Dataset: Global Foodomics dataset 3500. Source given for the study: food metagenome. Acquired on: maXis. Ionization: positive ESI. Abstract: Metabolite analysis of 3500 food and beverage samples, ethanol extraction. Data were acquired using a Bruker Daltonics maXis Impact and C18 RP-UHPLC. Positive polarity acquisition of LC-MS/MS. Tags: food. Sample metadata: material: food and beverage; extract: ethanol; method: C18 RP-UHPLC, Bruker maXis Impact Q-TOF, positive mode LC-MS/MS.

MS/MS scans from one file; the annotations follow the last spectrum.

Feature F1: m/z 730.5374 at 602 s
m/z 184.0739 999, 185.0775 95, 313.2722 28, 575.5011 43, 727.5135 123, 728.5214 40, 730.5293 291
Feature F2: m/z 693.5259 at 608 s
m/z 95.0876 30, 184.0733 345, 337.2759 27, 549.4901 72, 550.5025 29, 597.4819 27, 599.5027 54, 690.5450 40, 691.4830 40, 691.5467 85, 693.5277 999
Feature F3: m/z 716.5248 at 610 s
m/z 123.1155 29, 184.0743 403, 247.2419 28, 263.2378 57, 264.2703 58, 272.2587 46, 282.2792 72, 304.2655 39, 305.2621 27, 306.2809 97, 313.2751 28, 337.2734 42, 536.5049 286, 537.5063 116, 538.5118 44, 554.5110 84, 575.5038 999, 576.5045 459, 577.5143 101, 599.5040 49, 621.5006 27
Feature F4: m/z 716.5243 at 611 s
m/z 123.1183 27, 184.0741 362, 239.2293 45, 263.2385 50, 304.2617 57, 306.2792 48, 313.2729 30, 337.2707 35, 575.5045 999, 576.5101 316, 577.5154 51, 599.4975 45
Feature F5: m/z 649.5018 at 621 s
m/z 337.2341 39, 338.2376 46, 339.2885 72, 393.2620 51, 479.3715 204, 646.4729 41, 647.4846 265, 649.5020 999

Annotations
F1 (730.5374): [M+H]+ of PC 32:2, C40H76NO8P (rule-based lipid annotation).
Annotated peaks: 184.0739 C5H15NO4P+
F2 (693.5259): Not annotated.
F3 (716.5248): Ion formula C39H75NO8P+; adduct and structure open. Class: Glycerophospholipids. (p = 1.00).
Annotated peaks: 184.0743 C5H15NO4P+; 263.2378 C18H31O+; 264.2703 C18H34N+; 272.2587 C16H34NO2+; 282.2792 C18H36NO+; 306.2809 C20H36NO+; 337.2734 C21H37O3+; 536.5049 C34H66NO3+; 575.5038 C37H67O4+
F4 (716.5243): Ion formula C39H75NO8P+; adduct and structure open.
Annotated peaks: 184.0741 C5H15NO4P+; 263.2385 C18H31O+; 306.2792 C20H36NO+; 575.5045 C37H67O4+
F5 (649.5018): No annotation.
